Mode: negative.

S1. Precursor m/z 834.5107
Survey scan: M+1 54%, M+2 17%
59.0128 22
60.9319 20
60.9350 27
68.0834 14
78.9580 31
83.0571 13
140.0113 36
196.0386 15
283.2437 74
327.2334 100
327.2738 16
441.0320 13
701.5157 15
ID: [M-H]- of PE 22:6_22:6, C49H74NO8P (rule-based lipid annotation). Chain lengths come from the fragments; sn-positions and double-bond positions are open. RT = 8.7 min.
Assigned peaks: 140.0113 = C6H4O4-• | 196.0386 = C5H11NO5P- | 283.2437 = C21H31- | 327.2334 = C22H31O2- | 701.5157 = C46H69O5-

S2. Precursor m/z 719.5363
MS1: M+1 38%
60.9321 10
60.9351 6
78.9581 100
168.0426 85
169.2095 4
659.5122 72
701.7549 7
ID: Fragments are those of a sphingomyelin. Mass fits SM 32:1;O2, C37H75N2O6P, as [M+HCOO]-. Only the total of carbons and double bonds is known. RT = 8.9 min.
Assigned peaks: 168.0426 = C8H8O4-•

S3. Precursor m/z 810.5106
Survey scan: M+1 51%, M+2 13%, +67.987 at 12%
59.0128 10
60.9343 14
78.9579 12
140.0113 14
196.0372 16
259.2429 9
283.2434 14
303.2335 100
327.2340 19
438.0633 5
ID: Level 3: PE 20:4_22:6 | C47H74NO8P | [M-H]-. Chain lengths come from the fragments; sn-positions and double-bond positions are open. RT = 8.9 min.
Assigned peaks: 140.0113 = C6H4O4-• | 283.2434 = C21H31- | 303.2335 = C20H31O2- | 327.2340 = C22H31O2-

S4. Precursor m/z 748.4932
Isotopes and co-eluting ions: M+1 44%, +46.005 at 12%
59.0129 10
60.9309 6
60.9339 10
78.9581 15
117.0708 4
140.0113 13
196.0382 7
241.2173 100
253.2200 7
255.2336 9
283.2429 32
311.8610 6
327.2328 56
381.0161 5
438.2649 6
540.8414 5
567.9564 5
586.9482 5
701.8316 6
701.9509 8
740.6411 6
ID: [M-H]- of PE 15:0_22:6, C42H72NO8P (rule-based lipid annotation). RT = 9.4 min.
Assigned peaks: 117.0708 = C9H9- | 140.0113 = C6H4O4-• | 196.0382 = C5H11NO5P- | 241.2173 = C15H29O2- | 255.2336 = C16H31O2- | 327.2328 = C15H36O5P-

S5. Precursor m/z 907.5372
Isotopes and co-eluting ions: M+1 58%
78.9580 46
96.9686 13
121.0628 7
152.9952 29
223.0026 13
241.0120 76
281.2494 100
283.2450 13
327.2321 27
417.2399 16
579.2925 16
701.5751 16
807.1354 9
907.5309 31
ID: Head-group and chain ions give phosphatidylinositol: PI 18:1_22:6, C49H81O13P, [M-H]-. RT = 9.0 min.
Assigned peaks: 223.0026 = C6H8O7P- | 241.0120 = C6H10O8P- | 281.2494 = C18H33O2- | 283.2450 = C21H31- | 327.2321 = C15H36O5P- | 701.5751 = C44H77O6- | 907.5309 = C49H80O13P- (precursor)

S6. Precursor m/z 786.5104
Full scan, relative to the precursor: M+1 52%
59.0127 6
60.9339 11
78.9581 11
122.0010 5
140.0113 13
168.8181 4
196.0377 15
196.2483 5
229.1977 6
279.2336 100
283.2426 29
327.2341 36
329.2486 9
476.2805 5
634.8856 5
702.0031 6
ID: [M-H]- of PE 18:2_22:6, C45H74NO8P (rule-based lipid annotation). RT = 9.1 min.
Assigned peaks: 122.0010 = C2H5NO3P- | 140.0113 = C6H4O4-• | 196.0377 = C9H8O5-• | 229.1977 = C17H25- | 279.2336 = C18H31O2- | 327.2341 = C22H31O2- | 329.2486 = C22H33O2- | 476.2805 = C23H43NO7P-

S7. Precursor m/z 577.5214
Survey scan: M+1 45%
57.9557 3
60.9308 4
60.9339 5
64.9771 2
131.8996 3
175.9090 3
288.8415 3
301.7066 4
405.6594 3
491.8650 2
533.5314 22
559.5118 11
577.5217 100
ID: The ion is C37H69O4-. Likely class: Fatty Acyls. Estimated probability 0.94. RT = 8.6 min.
Assigned peaks: 533.5314 = C36H69O2- (loss of CO2) | 559.5118 = C37H67O3- (loss of H2O) | 577.5217 = C37H69O4- (precursor)

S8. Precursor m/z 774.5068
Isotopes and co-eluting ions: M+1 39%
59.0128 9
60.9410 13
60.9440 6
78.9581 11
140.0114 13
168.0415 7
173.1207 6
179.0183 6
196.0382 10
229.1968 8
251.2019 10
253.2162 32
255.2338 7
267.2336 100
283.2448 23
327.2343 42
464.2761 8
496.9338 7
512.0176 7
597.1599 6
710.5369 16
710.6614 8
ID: PE 17:1_22:6, C44H74NO8P, [M-H]-; phosphatidylethanolamine by its class-specific fragments. RT = 9.4 min.
Assigned peaks: 140.0114 = C2H7NO4P- | 196.0382 = C5H11NO5P- | 229.1968 = C17H25- | 251.2019 = C16H27O2- | 255.2338 = C16H31O2- | 267.2336 = C17H31O2- | 283.2448 = C21H31- | 327.2343 = C22H31O2-

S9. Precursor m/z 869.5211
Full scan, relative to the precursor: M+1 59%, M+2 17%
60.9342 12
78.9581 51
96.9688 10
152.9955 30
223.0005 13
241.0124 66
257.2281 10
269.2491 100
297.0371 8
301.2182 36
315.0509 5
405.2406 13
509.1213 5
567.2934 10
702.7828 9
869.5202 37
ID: phosphatidylinositol; PI 17:0_20:5; C46H79O13P; [M-H]-. RT = 9.0 min.
Assigned peaks: 152.9955 = C3H6O5P- | 241.0124 = C6H10O8P- | 257.2281 = C19H29- | 269.2491 = C17H33O2- | 301.2182 = C20H29O2- | 315.0509 = C9H16O10P- | 869.5202 = C46H78O13P- (precursor)

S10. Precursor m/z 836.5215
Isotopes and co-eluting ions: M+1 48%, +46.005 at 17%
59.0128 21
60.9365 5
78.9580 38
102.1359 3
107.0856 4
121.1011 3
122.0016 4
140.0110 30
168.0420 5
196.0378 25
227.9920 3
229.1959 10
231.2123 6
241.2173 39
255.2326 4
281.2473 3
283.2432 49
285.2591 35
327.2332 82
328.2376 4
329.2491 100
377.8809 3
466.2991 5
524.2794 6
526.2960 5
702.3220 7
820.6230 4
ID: Level 3: PE 22:5_22:6 | C49H76NO8P | [M-H]-. RT = 9.2 min.
Assigned peaks: 196.0378 = C9H8O5-• | 231.2123 = C17H27- | 241.2173 = C15H29O2- | 283.2432 = C21H31- | 285.2591 = C21H33- | 329.2491 = C22H33O2- | 466.2991 = C29H40NO4- | 524.2794 = C27H43NO7P- | 526.2960 = C27H45NO7P-

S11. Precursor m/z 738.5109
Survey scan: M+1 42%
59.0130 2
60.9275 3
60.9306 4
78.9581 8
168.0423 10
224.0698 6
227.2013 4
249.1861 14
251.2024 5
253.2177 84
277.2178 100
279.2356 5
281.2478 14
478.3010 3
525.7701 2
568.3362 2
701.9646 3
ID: Likely formula C41H74NO8P ([M-H]-, ion C41H73NO8P-). Likely class: Glycerophospholipids. Estimated probability 0.96. RT = 8.6 min.
Assigned peaks: 224.0698 = C7H15NO5P- | 249.1861 = C16H25O2- | 251.2024 = C16H27O2- | 253.2177 = C16H29O2- | 277.2178 = C18H29O2-
Chance of each structure for C41H74NO8P [M-H]-: CCC=CCC=CCC=CCCCCCCCC(=O)OC(COC(=O)CCCCCCCC=CCCCCCC)COP(=O)(O)OCCN(C)C 23% | CCC=CCC=CCC=CCCCCCCCC(=O)OCC(COP(=O)(O)OCCN(C)C)OC(=O)CCCCCCCC=CCCCCCC 16% | none of these 61%

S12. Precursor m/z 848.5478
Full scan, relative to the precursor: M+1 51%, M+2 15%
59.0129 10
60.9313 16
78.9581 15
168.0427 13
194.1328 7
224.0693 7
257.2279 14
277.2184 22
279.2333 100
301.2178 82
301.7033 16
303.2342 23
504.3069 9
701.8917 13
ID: Likely formula C46H78NO8P ([M+HCOO]-, ion C47H79NO10P-). Likely class: Glycerophospholipids. Estimated probability 0.96. RT = 8.5 min.
Assigned peaks: 168.0427 = C8H8O4-• | 224.0693 = C7H15NO5P- | 257.2279 = C19H29- | 277.2184 = C18H29O2- | 279.2333 = C18H31O2- | 301.2178 = C20H29O2- | 303.2342 = C20H31O2-

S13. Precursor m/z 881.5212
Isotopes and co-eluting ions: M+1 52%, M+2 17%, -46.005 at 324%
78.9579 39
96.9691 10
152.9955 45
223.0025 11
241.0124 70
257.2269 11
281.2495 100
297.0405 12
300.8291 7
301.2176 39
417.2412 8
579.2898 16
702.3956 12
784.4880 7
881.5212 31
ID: Level 3: PI 18:1_20:5 | C47H79O13P | [M-H]-. Chain lengths come from the fragments; sn-positions and double-bond positions are open. RT = 8.6 min.
Assigned peaks: 96.9691 = H2O4P- | 152.9955 = C3H6O5P- | 223.0025 = C6H8O7P- | 241.0124 = C6H10O8P- | 281.2495 = C18H33O2- | 301.2176 = C20H29O2- | 417.2412 = C21H38O6P- | 702.3956 = C39H59O9P-• | 881.5212 = C47H78O13P- (precursor)

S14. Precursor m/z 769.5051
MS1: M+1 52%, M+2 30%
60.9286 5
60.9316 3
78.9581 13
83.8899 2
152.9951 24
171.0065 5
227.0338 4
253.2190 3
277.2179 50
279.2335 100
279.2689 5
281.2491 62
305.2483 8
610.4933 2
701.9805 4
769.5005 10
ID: Lipid: PG 36:4 (C42H75O10P, [M-H]-). RT = 8.8 min.
Assigned peaks: 171.0065 = C3H8O6P- | 277.2179 = C18H29O2- | 279.2335 = C18H31O2- | 281.2491 = C18H33O2- | 769.5005 = C42H74O10P- (precursor)

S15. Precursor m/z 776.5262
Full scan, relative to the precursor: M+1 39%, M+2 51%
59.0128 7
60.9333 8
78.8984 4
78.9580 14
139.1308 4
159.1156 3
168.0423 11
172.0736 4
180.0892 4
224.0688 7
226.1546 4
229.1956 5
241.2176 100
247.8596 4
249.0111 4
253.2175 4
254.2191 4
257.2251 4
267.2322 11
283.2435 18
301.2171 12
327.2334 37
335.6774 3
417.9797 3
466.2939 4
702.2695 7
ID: Likely formula C44H76NO8P ([M-H]-, ion C44H75NO8P-). Likely class: Glycerophospholipids. Estimated probability 0.93. RT = 9.0 min.
Assigned peaks: 241.2176 = C15H29O2- | 253.2175 = C16H29O2- | 283.2435 = C21H31- | 327.2334 = C22H31O2- | 466.2939 = C22H45NO7P-
Chance of each structure for C44H76NO8P [M-H]-: CCC=CCC=CCC=CCC=CCC=CCC=CCCC(=O)OCC(COP(=O)(O)OCCN(C)C)OC(=O)CCCCCCCCCCCCCC 18% | CCC=CCC=CCC=CCC=CCC=CCC=CCCC(=O)OC(COC(=O)CCCCCCCCCCCCCC)COP(=O)(O)OCCN(C)C 17% | none of these 65%

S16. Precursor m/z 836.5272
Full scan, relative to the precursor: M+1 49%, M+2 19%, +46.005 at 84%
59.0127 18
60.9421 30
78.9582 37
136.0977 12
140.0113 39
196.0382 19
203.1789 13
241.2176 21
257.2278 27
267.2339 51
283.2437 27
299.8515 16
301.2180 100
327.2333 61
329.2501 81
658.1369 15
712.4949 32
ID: Lipid: PE 22:5_22:6 (C49H76NO8P, [M-H]-). Double-bond positions are not determined. RT = 8.9 min.
Assigned peaks: 136.0977 = C5H14NO3- | 140.0113 = C6H4O4-• | 196.0382 = C5H11NO5P- | 241.2176 = C15H29O2- | 257.2278 = C19H29- | 267.2339 = C17H31O2- | 283.2437 = C21H31- | 301.2180 = C20H29O2- | 329.2501 = C22H33O2-

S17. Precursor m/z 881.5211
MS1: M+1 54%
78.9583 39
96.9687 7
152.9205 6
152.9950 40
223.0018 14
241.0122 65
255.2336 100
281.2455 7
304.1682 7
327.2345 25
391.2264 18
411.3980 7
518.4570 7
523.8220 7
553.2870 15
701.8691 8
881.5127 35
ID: [M-H]- of PI 16:0_22:6, C47H79O13P (rule-based lipid annotation). Chain lengths come from the fragments; sn-positions and double-bond positions are open. RT = 9.0 min.
Assigned peaks: 223.0018 = C6H8O7P- | 241.0122 = C6H10O8P- | 255.2336 = C16H31O2- | 327.2345 = C22H31O2- | 391.2264 = C19H36O6P- | 881.5127 = C47H78O13P- (precursor)

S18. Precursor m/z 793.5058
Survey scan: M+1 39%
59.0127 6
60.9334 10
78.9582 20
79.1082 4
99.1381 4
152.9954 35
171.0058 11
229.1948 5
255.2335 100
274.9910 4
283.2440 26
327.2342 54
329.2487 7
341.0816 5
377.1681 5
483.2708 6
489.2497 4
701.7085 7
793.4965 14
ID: PG 16:0_22:6, C44H75O10P, [M-H]-; phosphatidylglycerol (or its isomer BMP) by its class-specific fragments. RT = 9.1 min.
Assigned peaks: 255.2335 = C16H31O2- | 283.2440 = C21H31- | 327.2342 = C22H31O2- | 329.2487 = C22H33O2- | 341.0816 = C15H18O7P- | 793.4965 = C44H74O10P- (precursor)

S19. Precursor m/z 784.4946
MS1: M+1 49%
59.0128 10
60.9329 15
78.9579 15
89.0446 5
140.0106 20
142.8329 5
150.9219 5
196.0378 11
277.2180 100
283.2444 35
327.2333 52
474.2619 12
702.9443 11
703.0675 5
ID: Head-group and chain ions give phosphatidylethanolamine: PE 18:3_22:6, C45H72NO8P, [M-H]-. RT = 8.5 min.
Assigned peaks: 196.0378 = C9H8O5-• | 277.2180 = C18H29O2- | 283.2444 = C21H31-

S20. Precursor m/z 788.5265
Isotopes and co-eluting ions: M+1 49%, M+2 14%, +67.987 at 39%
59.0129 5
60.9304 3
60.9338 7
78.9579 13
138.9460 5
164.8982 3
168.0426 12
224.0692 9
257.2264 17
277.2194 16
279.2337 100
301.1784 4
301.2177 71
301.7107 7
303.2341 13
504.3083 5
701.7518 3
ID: Likely formula C45H76NO8P ([M-H]-, ion C45H75NO8P-). Likely class: Glycerophospholipids. Estimated probability 0.98. RT = 8.6 min.
Assigned peaks: 168.0426 = C8H8O4-• | 277.2194 = C18H29O2- | 279.2337 = C18H31O2- | 301.2177 = C20H29O2- | 303.2341 = C20H31O2-
Chance of each structure for C45H76NO8P [M-H]-: CCC=CCC=CCC=CCC=CCC=CCCCC(=O)OC(COC(=O)CCCCCCCC=CCC=CCCCCC)COP(=O)(O)OCCN(C)C 30% | CCC=CCC=CCC=CCC=CCC=CCCCC(=O)OCC(COP(=O)(O)OCCN(C)C)OC(=O)CCCCCCCC=CCC=CCCCCC 27% | none of these 43%

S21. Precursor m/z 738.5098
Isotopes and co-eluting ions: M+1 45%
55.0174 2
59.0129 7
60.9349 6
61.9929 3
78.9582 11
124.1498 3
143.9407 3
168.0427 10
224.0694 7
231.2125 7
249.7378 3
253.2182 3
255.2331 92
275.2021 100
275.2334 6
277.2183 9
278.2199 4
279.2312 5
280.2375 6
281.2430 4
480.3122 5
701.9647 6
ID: Likely formula C41H74NO8P ([M-H]-, ion C41H73NO8P-). Likely class: Glycerophospholipids. Estimated probability 0.97. RT = 9.0 min.
Assigned peaks: 224.0694 = C7H15NO5P- | 231.2125 = C17H27- | 255.2331 = C16H31O2- | 275.2021 = C18H27O2- | 277.2183 = C18H29O2- | 480.3122 = C23H47NO7P-
Chance of each structure for C41H74NO8P [M-H]-: CCC=CCC=CCC=CCC=CCCCCC(=O)OC(COC(=O)CCCCCCCCCCCCCCC)COP(=O)(O)OCCN(C)C 20% | CCC=CCC=CCC=CCC=CCCCCC(=O)OCC(COP(=O)(O)OCCN(C)C)OC(=O)CCCCCCCCCCCCCCC 19% | none of these 61%

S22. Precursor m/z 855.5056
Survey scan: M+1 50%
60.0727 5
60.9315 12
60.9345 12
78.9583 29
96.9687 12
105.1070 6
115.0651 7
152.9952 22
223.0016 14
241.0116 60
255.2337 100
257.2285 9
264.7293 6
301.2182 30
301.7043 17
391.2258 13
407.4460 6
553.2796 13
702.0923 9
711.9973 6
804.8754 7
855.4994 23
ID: Level 3: PI 16:0_20:5 | C45H77O13P | [M-H]-. RT = 8.6 min.
Assigned peaks: 223.0016 = C6H8O7P- | 255.2337 = C16H31O2- | 257.2285 = C19H29- | 301.2182 = C20H29O2- | 391.2258 = C19H36O6P- | 553.2796 = C25H46O11P- | 855.4994 = C45H76O13P- (precursor)

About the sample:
Source: Danio rerio
Acquired on: Thermo Q Exactive HF-X Orbitrap
Study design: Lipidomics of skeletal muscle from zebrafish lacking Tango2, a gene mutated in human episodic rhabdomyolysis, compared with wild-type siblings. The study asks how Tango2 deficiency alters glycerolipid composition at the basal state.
Genotype: tango2 mutant
Time: 4 weeks
Material: muscle
Method: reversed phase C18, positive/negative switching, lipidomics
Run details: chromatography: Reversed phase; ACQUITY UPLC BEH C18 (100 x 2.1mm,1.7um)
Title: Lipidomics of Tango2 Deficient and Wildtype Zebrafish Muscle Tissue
